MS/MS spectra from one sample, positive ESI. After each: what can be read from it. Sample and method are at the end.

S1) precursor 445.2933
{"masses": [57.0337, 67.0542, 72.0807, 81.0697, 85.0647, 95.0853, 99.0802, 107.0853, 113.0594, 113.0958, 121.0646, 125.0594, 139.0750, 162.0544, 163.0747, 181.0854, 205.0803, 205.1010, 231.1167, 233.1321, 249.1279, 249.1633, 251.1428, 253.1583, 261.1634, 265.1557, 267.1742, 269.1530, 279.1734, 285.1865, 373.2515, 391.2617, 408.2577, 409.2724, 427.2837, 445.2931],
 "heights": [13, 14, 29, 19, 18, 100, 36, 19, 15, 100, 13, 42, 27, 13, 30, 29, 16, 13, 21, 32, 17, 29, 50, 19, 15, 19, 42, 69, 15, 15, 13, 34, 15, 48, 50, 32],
 "annotation": ["C3H5O+", "C5H7+", "", "C6H9+", "C5H9O+", "C7H11+", "C6H11O+", "C8H11+", "C6H9O2+", "C7H13O+", "C8H9O+", "C7H9O2+", "C8H11O2+", "", "C10H11O2+", "C10H13O3+", "", "C16H13+", "C18H15+", "C18H17+", "", "", "", "C18H21O+", "", "", "C19H23O+", "C18H21O2+", "", "", "C27H33O+ (loss of H8O4)", "C27H35O2+ (loss of 3 H2O)", "", "C27H37O3+ (loss of 2 H2O)", "C27H39O4+ (loss of H2O)", "C27H41O5+ precursor"]}
Result: Tentative composition C27H41O5+. Elutes at 234 s.

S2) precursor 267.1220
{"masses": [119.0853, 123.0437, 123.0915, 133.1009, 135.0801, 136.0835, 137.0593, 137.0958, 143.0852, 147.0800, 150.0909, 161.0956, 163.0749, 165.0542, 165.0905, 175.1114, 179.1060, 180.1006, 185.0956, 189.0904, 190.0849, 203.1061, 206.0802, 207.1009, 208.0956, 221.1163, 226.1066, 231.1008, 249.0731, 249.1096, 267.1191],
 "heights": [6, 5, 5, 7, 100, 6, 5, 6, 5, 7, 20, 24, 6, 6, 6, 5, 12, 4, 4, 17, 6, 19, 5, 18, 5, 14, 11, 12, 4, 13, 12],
 "annotation": ["C9H11+", "C7H7O2+", "", "C10H13+", "C9H11O+", "", "C8H9O2+", "C9H13O+", "C11H11+", "C10H11O+", "", "C11H13O+", "C10H11O2+", "C9H9O3+", "C10H13O2+", "C12H15O+ (loss of C2H4O4)", "C11H15O2+ (loss of C3H4O3)", "", "C13H13O+ (loss of CH6O4)", "C12H13O2+ (loss of C2H6O3)", "", "C13H15O2+ (loss of CH2O2 + H2O)", "", "C12H15O3+ (loss of C2H4O2)", "", "C13H17O3+ (loss of CH2O2)", "", "C14H15O3+ (loss of 2 H2O)", "", "", "C14H19O5+ precursor"]}
Result: Ion formula C14H19O5+; adduct and structure open. Elutes at 233 s.

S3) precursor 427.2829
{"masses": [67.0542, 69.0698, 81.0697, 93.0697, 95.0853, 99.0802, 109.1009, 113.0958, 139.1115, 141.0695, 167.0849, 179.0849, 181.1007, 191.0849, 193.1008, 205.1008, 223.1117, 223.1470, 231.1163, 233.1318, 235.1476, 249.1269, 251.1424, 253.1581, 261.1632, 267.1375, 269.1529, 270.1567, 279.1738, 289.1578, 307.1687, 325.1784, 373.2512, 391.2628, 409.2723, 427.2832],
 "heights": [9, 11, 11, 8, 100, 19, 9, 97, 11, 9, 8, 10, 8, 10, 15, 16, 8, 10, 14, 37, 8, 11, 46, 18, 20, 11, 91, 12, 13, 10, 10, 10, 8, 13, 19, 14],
 "annotation": ["C5H7+", "C5H9+", "C6H9+", "C7H9+", "C7H11+", "C6H11O+", "C8H13+", "C7H13O+", "C9H15O+", "C11H9+", "C13H11+", "C14H11+", "C14H13+", "C15H11+", "C15H13+", "C16H13+", "C16H15O+", "C17H19+", "C18H15+", "C18H17+", "C18H19+", "", "C18H19O+", "C18H21O+", "", "C18H19O2+", "C18H21O2+", "", "C20H23O+", "", "", "C21H25O3+", "C27H33O+ (loss of 3 H2O)", "C27H35O2+ (loss of 2 H2O)", "C27H37O3+ (loss of H2O)", "C27H39O4+ precursor"]}
Result: Ion formula C27H39O4+; adduct and structure open. Co-elutes with S1, which gives this ion as a fragment: possibly formed in the source. Elutes at 233 s.

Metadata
Species: Alternaria
Instrument: Q Exactive
Study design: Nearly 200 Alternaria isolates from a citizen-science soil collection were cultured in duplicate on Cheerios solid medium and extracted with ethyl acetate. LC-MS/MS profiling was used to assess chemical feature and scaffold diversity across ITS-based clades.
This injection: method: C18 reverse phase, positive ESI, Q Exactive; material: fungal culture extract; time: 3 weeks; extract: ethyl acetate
Project: Chemical and Genetic Fungal Diversity
